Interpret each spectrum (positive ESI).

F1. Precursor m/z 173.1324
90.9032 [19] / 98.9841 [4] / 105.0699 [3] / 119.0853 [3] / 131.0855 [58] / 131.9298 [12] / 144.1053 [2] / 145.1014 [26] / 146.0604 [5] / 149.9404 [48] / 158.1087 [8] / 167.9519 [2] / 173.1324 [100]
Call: The ion is C13H17+. Confidence 0.99. RT 358 s.
Possible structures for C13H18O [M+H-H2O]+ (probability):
4,6,7-trimethyl-1,2,3,4-tetrahydronaphthalen-1-ol, Cc1cc2c(cc1C)C(O)CCC2C 10%
2,2,4,7-tetramethyl-1,3-dihydroinden-1-ol, Cc1ccc(C)c2c1CC(C)(C)C2O 4%
none of these 86%

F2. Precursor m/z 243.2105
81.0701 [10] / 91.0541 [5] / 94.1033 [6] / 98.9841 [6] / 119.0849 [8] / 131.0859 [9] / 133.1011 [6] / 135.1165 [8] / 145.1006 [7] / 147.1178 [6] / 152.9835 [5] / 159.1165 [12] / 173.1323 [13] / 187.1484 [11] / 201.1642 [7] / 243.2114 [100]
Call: The ion is C18H27+. Confidence 1.00. RT 334 s.
Possible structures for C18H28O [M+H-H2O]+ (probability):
CCC=CCC=CCC=CC=CC(O)CC=CCC (in silico) 4%
CCC=CCC=CC=CC(O)CC=CCC=CCC (in silico) 3%
CCC=CCC=CCC=CCC=CC=CC(O)CC (in silico) 3%
none of these 90%

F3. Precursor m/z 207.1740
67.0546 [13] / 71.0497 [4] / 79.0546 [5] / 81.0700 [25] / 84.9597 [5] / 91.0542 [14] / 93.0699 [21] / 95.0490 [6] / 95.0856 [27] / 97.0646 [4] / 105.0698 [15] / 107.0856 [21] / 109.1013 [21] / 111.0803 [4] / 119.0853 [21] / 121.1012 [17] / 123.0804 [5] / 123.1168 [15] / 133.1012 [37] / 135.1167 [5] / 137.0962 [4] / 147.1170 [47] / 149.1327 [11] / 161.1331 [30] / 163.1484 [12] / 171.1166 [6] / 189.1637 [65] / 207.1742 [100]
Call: The ion is C14H23O+. Confidence 1.00. RT 394 s.

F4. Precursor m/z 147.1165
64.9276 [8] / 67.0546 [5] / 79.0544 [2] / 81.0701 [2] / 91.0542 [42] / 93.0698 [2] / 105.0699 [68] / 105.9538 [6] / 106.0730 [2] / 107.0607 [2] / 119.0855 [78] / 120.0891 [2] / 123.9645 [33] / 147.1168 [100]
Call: The ion is C11H15+. Confidence 1.00. RT 395 s.

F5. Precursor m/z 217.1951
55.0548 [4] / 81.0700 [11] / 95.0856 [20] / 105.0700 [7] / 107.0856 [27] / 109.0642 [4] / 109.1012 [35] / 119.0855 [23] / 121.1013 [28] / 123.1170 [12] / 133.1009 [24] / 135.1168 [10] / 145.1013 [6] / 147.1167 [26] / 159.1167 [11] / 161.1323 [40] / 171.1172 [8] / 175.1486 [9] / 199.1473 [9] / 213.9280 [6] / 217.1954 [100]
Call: The ion is C16H25+. Confidence 1.00. RT 381 s.

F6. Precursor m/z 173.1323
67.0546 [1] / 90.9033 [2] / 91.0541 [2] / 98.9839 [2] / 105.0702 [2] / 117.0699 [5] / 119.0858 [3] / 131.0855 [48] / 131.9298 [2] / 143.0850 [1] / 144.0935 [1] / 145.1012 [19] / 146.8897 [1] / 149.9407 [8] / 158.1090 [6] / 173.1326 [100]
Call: The ion is C13H17+. Confidence 0.99. RT 324 s.

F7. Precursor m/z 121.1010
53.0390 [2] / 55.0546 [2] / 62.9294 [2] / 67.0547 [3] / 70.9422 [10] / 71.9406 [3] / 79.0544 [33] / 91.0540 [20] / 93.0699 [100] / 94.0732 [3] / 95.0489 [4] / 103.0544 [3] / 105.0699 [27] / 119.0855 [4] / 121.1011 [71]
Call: The ion is C9H13+. Confidence 1.00. RT 396 s.

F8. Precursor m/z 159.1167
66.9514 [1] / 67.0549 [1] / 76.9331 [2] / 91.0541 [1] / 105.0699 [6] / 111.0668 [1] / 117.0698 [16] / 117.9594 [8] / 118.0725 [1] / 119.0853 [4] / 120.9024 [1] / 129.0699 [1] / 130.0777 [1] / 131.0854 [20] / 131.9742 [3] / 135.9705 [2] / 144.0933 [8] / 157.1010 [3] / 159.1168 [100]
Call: The ion is C12H15+. Confidence 1.00. RT 323 s.

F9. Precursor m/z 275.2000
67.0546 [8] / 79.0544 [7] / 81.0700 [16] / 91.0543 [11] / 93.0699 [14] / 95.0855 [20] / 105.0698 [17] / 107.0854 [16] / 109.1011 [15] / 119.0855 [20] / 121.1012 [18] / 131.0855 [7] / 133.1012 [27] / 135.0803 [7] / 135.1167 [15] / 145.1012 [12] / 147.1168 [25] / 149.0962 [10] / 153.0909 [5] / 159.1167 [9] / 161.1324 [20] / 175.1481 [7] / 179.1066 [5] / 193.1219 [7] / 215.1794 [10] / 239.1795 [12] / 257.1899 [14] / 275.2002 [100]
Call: The ion is C18H27O2+. Likely class: Fatty Acyls. Confidence 1.00. RT 344 s.

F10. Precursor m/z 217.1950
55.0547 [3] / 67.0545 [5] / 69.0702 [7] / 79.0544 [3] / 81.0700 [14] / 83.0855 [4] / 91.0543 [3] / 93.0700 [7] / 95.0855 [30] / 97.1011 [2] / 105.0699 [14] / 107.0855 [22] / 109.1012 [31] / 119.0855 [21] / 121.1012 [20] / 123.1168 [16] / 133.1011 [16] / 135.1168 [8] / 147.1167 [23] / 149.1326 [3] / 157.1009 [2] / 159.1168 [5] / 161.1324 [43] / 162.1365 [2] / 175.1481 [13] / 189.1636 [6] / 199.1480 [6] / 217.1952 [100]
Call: The ion is C16H25+. Confidence 1.00. RT 424 s.

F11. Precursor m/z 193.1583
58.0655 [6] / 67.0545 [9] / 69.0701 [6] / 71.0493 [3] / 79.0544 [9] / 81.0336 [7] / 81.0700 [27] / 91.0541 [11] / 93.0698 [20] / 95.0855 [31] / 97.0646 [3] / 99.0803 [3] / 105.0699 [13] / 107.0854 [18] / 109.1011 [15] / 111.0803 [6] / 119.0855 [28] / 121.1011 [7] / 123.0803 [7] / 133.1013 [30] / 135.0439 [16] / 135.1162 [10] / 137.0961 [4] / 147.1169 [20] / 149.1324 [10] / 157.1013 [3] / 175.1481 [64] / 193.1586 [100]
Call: The ion is C13H21O+. Confidence 1.00. RT 394 s.

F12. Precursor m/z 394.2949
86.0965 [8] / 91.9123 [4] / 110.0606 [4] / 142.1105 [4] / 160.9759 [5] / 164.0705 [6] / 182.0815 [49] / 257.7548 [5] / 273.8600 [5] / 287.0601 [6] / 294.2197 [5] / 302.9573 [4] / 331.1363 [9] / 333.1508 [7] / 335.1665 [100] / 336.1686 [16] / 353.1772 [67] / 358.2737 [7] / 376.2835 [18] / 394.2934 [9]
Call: Unassigned. RT 393 s.

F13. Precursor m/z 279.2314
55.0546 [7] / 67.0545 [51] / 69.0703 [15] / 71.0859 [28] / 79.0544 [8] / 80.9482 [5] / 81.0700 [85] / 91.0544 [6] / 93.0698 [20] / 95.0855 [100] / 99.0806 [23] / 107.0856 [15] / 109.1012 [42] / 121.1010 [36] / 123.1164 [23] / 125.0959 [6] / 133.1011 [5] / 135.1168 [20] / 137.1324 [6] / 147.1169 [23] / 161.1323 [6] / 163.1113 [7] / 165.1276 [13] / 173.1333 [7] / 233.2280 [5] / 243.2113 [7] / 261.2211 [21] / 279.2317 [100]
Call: The ion is C18H31O2+. Likely class: Fatty Acyls. Confidence 1.00. RT 405 s.

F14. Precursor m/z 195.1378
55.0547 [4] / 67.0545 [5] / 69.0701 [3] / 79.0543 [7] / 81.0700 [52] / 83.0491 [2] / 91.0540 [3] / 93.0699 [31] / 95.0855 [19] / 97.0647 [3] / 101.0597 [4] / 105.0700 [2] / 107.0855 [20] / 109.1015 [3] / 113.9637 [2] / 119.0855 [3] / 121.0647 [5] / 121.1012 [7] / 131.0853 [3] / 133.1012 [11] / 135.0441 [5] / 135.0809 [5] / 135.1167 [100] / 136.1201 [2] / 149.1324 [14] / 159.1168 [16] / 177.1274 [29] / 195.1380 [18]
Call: The ion is C12H19O2+. Likely class: Lactones. Confidence 1.00. RT 344 s.

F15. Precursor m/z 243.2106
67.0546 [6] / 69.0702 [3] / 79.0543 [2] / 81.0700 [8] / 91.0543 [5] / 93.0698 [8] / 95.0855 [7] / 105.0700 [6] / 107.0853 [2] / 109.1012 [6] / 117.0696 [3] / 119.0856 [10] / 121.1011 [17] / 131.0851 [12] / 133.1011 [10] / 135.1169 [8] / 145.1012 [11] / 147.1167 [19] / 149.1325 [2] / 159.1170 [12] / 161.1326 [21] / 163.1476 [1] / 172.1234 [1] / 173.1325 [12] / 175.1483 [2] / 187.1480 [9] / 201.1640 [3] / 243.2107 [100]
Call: The ion is C18H27+. Confidence 1.00. RT 372 s.

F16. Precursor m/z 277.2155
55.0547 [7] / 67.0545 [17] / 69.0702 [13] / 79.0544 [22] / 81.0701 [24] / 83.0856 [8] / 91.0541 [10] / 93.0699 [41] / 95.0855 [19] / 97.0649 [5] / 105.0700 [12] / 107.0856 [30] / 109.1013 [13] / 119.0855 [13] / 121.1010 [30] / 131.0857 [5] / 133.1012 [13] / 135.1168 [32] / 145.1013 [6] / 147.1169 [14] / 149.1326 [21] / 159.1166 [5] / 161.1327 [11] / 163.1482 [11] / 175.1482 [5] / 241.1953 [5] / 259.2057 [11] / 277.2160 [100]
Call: The ion is C18H29O2+. Confidence 1.00. RT 343 s.

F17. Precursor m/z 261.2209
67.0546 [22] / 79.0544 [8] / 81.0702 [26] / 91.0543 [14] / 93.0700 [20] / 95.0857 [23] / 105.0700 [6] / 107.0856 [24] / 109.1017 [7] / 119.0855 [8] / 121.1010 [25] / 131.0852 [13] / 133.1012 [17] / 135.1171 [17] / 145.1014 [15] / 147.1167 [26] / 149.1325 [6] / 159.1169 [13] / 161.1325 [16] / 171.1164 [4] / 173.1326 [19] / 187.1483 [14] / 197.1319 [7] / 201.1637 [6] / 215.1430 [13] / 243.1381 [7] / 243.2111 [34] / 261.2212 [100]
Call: The ion is C18H29O+. Likely class: Fatty Acyls. Confidence 1.00. RT 323 s.

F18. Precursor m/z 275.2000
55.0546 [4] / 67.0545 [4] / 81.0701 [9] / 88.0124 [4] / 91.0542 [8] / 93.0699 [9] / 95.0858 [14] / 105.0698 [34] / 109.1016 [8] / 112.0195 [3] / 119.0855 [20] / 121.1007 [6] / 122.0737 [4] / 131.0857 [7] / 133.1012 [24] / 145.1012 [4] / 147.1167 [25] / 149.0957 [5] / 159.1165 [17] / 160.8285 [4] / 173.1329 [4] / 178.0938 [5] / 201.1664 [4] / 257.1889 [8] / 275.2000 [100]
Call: The ion is C18H27O2+. Likely class: Fatty Acyls. Confidence 1.00. RT 377 s.

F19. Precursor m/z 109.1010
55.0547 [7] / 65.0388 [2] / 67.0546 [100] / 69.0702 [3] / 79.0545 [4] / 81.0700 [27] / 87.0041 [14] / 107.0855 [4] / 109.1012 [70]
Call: The ion is C8H13+. Confidence 1.00. RT 374 s.

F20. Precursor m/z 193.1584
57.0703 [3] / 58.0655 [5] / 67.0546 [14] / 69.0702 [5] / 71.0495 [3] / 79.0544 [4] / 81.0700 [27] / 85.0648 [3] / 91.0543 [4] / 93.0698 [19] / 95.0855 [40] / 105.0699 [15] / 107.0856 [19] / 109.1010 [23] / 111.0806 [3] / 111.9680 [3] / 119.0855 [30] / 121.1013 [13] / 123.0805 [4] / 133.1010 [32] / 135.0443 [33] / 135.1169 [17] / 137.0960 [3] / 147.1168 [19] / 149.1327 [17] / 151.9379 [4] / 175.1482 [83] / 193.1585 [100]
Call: The ion is C13H21O+. Confidence 1.00. RT 359 s.

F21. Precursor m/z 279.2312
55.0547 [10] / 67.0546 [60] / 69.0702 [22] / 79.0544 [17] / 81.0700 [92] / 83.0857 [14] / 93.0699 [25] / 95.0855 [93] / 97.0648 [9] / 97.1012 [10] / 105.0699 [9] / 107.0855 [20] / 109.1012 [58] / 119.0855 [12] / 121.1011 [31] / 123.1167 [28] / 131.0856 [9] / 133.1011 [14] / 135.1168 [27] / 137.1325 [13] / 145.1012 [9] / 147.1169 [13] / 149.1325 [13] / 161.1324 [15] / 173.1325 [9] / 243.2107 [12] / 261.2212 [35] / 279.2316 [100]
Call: The ion is C18H31O2+. Likely class: Fatty Acyls. Confidence 1.00. RT 374 s.

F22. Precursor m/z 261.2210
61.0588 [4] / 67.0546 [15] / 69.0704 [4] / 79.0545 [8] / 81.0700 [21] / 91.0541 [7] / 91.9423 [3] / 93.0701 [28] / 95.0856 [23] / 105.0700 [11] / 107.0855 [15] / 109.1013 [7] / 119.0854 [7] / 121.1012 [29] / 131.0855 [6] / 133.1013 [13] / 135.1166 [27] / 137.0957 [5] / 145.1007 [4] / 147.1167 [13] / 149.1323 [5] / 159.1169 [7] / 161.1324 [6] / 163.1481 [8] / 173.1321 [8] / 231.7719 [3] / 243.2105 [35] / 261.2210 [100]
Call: The ion is C18H29O+. Confidence 1.00. RT 372 s.

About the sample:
Sample origin: Mus musculus
Mass spectrometer: Q Exactive
Sample: time: day 62; social defeat: SHC; material: feces; treatment: heat-killed Mycobacterium vaccae immunization (vs vehicle); setting: normal light:dark cycle; latitude and longitude as deposited: 40.10 N, 107.25 W; strain: C57BL/6N; method: C18 reverse phase, positive mode, Q Exactive
Study: ONR Primary - Stool
